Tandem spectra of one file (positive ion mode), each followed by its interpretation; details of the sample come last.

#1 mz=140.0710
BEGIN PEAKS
> 67.054 117 <C5H7+ (C2H3NO2 lost)>
> 69.070 156 <C5H9+ (C2HNO2 lost)>
> 74.097 118
> 93.070 101
> 95.049 179 <C6H7O+ (CH3NO lost)>
> 95.086 200
> 97.065 207 <C6H9O+ (HNCO lost)>
> 98.060 107 <C5H8NO+ (C2H2O lost)>
> 111.055 128
> 112.076 219 <C6H10NO+ (CO lost)>
> 116.966 211
> 121.076 183
> 122.060 97 <C7H8NO+ (H2O lost)>
> 140.070 999 <precursor>
END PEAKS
Composition C7H10NO2+; not identified further. Possibly formed in the source. RT = 40 s

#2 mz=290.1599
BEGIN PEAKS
> 69.034 77 <C4H5O+>
> 81.034 48 <C5H5O+>
> 86.096 477 <C5H12N+>
> 99.044 65 <C5H7O2+>
> 118.065 122 <C8H8N+>
> 119.069 44
> 128.107 999 <C7H14NO+>
> 156.102 157 <C8H14NO2+>
> 221.013 43
> 239.022 42
> 245.081 54
> 267.990 40
> 272.150 118 <C13H22NO5+ (H2O lost)>
> 273.075 44
END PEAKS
Ion C13H24NO6+, likely [M+H]+ of C13H23NO6; structure open. RT = 95 s

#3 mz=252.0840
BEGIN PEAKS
> 57.070 150 <C4H9+>
> 80.026 155 <C5H4O+•>
> 81.070 207 <C6H9+>
> 120.057 720 <C8H8O+•>
> 123.117 378
> 189.055 143
> 191.070 156
> 193.050 400 <C10H9O4+ (H6NNaO lost)>
> 202.107 291
> 202.122 249
> 205.085 151
> 217.050 363
> 235.060 276
> 252.085 999 <precursor>
END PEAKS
Composition C10H15NNaO5+; not identified further. This ion alone may not settle the call. RT = 126 s

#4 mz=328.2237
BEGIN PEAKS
> 70.065 355 <C4H8N+>
> 72.081 329 <C4H10N+>
> 86.097 538 <C5H12N+>
> 89.060 352
> 116.071 999 <C5H10NO2+>
> 120.081 508 <C8H10N+>
> 128.107 221 <C7H14NO+>
> 133.086 162
> 183.150 173 <C10H19N2O+>
> 185.165 444 <C10H21N2O+>
> 213.160 183 <C11H21N2O2+>
> 259.049 311
> 265.152 134
> 277.061 107
END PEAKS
Ion C16H30N3O4+, likely [M+H]+ of C16H29N3O4; structure open. RT = 139 s

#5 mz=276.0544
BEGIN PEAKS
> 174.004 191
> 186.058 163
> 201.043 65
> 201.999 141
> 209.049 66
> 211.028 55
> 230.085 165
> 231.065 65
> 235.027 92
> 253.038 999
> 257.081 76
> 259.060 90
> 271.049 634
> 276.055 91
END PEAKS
No annotation. RT = 155 s

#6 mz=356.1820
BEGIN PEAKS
> 70.029 28
> 72.081 451 <C4H10N+>
> 98.060 40
> 114.091 999 <C6H12NO+>
> 115.095 35
> 142.086 318 <C7H12NO2+>
> 190.053 29
> 197.095 25
> 215.103 142 <C9H15N2O4+>
> 217.083 31
> 338.171 73 <C16H24N3O5+ (H2O lost)>
END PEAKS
Composition C16H26N3O6+; not identified further. RT = 163 s

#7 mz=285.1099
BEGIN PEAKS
> 70.065 19
> 113.060 23 <C6H9O2+>
> 114.055 17
> 145.063 363 <C8H10NaO+>
> 152.107 19
> 163.037 94 <C7H8NaO3+>
> 170.060 17
> 180.102 59
> 197.081 21 <C10H13O4+ (C5H5Na lost)>
> 198.113 20
> 208.097 48
> 254.070 21
> 282.065 31
> 285.110 999 <precursor>
END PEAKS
Ion C15H18NaO4+, likely [M+Na]+ of C15H18O4; structure open. RT = 165 s.
Chance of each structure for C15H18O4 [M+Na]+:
  Helenalin, C=C1C(=O)OC2CC(C)C3C=CC(=O)C3(C)C(O)C12 (8%)
  CC(OC(=O)C1=CC2OC2CC1)C1=CC2OC2CC1 (5%)
  not listed (87%)

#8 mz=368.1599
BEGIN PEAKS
> 119.049 38 <C8H7O+>
> 130.065 136 <C9H8N+>
> 132.081 79 <C9H10N+>
> 136.076 999 <C8H10NO+>
> 137.079 40
> 144.081 115 <C10H10N+>
> 159.092 352 <C10H11N2+>
> 170.060 68
> 188.071 441 <C11H10NO2+>
> 191.082 35 <C10H11N2O2+>
> 205.097 318 <C11H13N2O2+>
> 323.138 45
> 351.134 203
> 368.160 167 <precursor>
END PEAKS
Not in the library, but it fragments like H-phe-trp-oh (NC(Cc1ccccc1)C(=O)NC(Cc1c[nH]c2ccccc12)C(=O)O) offset by +15.9949 = +O. 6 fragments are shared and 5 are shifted. Likely C20H21N3O4, observed as [M+H]+. Treat the relationship as a lead only. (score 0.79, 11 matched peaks). RT = 166 s

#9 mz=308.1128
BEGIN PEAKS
> 73.029 82 <C3H5O2+>
> 115.039 59 <C5H7O3+>
> 130.065 686 <C9H8N+>
> 133.050 94 <C5H9O4+>
> 172.076 168 <C11H10NO+>
> 176.071 999 <C10H10NO2+>
> 177.074 63
> 218.081 165 <C12H12NO3+ (C3H6O3 lost)>
> 226.087 78 <C14H12NO2+ (CH6O4 lost)>
> 244.097 60 <C14H14NO3+ (CH2O2 + H2O lost)>
> 272.092 93 <C15H14NO4+ (2 H2O lost)>
> 286.087 159
> 290.102 89 <C15H16NO5+ (H2O lost)>
> 308.117 70
END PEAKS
Ion C15H18NO6+, likely [M+H]+ of C15H17NO6; structure open. Likely class: Nucleoside and nucleotide analogues. RT = 169 s

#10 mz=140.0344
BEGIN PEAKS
> 68.997 53 <C3HO2+ (C3H5NO lost)>
> 69.034 265 <C4H5O+ (C2HNO2 lost)>
> 70.029 402 <C3H4NO+ (C3H2O2 lost)>
> 81.070 64
> 85.028 53 <C4H5O2+ (C2HNO lost)>
> 93.070 54
> 95.049 66
> 95.086 150
> 97.065 99
> 98.024 999 <C4H4NO2+ (C2H2O lost)>
> 112.039 82 <C5H6NO2+ (CO lost)>
> 121.048 66
> 123.080 60
> 140.034 448 <precursor>
END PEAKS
Composition C6H6NO3+; not identified further. RT = 189 s

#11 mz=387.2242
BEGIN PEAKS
> 72.081 33
> 86.096 271 <C5H12N+>
> 88.076 30
> 89.107 43 <C4H13N2+>
> 128.107 999 <C7H14NO+>
> 129.110 44
> 156.102 319 <C8H14NO2+>
> 215.103 171 <C9H15N2O4+>
> 222.112 34
> 247.130 25
> 327.008 24
> 339.067 38
> 352.186 122 <C17H26N3O5+ (H2O + NH3 lost)>
> 370.195 31
END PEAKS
Ion C17H31N4O6+, likely [M+NH4]+ of C17H27N3O6; structure open. RT = 190 s

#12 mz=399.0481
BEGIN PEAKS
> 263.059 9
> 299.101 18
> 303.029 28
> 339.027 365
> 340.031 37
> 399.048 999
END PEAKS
No confident match or formula. RT = 196 s

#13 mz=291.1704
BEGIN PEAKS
> 81.070 61 <C6H9+>
> 91.054 105 <C7H7+>
> 120.081 94 <C8H10N+>
> 123.117 74 <C9H15+>
> 143.094 54
> 144.081 193 <C10H10N+>
> 172.076 62 <C11H10NO+>
> 189.102 220 <C11H13N2O+>
> 202.107 59
> 217.097 999 <C12H13N2O2+ (C4H10O lost)>
> 218.101 73
> 273.160 844 <C16H21N2O2+ (H2O lost)>
> 274.163 91
> 291.167 63
END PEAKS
Ion C16H23N2O3+, likely [M+H]+ of C16H22N2O3; structure open. RT = 201 s

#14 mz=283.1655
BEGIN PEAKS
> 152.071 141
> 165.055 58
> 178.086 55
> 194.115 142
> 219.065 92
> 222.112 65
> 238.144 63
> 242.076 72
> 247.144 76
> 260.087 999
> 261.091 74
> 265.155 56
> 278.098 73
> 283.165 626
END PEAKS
Not annotated. RT = 205 s

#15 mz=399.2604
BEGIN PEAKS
> 58.065 219 <C3H8N+>
> 86.096 28
> 98.096 87 <C6H12N+>
> 115.087 402 <C5H11N2O+>
> 143.082 999 <C6H11N2O2+>
> 144.085 33
> 145.061 31
> 183.113 36
> 197.081 80 <C10H13O4+>
> 199.144 26
> 201.123 65 <C9H17N2O3+>
> 212.103 35
> 256.165 49 <C12H22N3O3+>
> 399.260 106 <precursor>
END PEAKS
Ion C19H35N4O5+, likely [M+H]+ of C19H34N4O5; structure open. RT = 210 s

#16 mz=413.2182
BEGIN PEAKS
> 58.065 999 <C3H8N+>
> 84.081 182 <C5H10N+>
> 95.049 200 <C6H7O+>
> 103.087 124 <C4H11N2O+>
> 169.134 165 <C9H17N2O+>
> 226.098 91 <C13H12N3O+>
> 226.123 164 <C15H16NO+>
> 254.118 715 <C16H16NO2+>
> 283.144 350 <C17H19N2O2+>
> 302.150 116 <C16H20N3O3+>
> 310.155 314 <C18H20N3O2+>
> 311.138 280
> 396.191 263 <C22H26N3O4+ (NH3 lost)>
> 413.218 789 <precursor>
END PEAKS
Ion C22H29N4O4+, likely [M+H]+ of C22H28N4O4; structure open. Likely class: Carboxylic acids and derivatives. RT = 212 s

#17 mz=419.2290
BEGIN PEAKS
> 58.065 999 <C3H8N+>
> 86.096 749 <C5H12N+>
> 115.087 231 <C5H11N2O+>
> 143.082 531 <C6H11N2O2+>
> 146.060 435 <C9H8NO+>
> 169.061 136 <C7H9N2O3+>
> 171.149 126 <C9H19N2O+>
> 203.082 274 <C11H11N2O2+>
> 288.135 119 <C15H18N3O3+>
> 306.145 156 <C15H20N3O4+>
> 313.187 135 <C14H25N4O4+>
> 362.105 957
> 363.112 387
> 378.051 240
END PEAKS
Ion C21H31N4O5+, likely [M+H]+ of C21H30N4O5; structure open. Likely class: Carboxylic acids and derivatives. RT = 221 s

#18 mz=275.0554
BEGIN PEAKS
> 257.044 999 <C14H9O5+ (H2O lost)>
> 258.048 103
> 275.055 231 <precursor>
END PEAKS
Ion formula probably C14H11O6+. RT = 222 s

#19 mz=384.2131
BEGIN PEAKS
> 82.065 225 <C5H8N+>
> 152.071 314 <C8H10NO2+>
> 156.102 167 <C8H14NO2+>
> 180.066 198 <C9H10NO3+>
> 183.113 378 <C9H15N2O2+>
> 189.164 196 <C14H21+>
> 229.118 999 <C10H17N2O4+>
> 239.139 990 <C12H19N2O3+>
> 245.151 320
> 267.134 462 <C13H19N2O4+>
> 329.211 298
> 347.221 338
> 367.188 171
> 384.213 275 <precursor>
END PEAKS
Ion C18H30N3O6+, likely [M+H]+ of C18H29N3O6; structure open. RT = 222 s

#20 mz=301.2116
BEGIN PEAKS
> 58.065 304 <C3H8N+>
> 86.096 221 <C5H12N+>
> 100.112 719 <C6H14N+>
> 128.107 260 <C7H14NO+>
> 132.081 197 <C9H10N+>
> 146.118 999 <C7H16NO2+>
> 156.102 63 <C8H14NO2+>
> 160.076 140 <C10H10NO+>
> 178.086 58
> 189.102 226
> 217.097 220
> 261.076 54
> 273.095 133
> 279.119 61
END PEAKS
Ion C15H29N2O4+, likely [M+H]+ of C15H28N2O4; structure open. RT = 250 s

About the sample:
Species: Alternaria
Mass spectrometer: Q Exactive
Study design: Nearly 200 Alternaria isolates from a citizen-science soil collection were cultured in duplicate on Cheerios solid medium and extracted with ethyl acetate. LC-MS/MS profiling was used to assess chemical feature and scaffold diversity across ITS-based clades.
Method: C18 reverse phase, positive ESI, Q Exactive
Time: 3 weeks
Extract: ethyl acetate
Material: fungal culture extract
Title: Chemical and Genetic Fungal Diversity
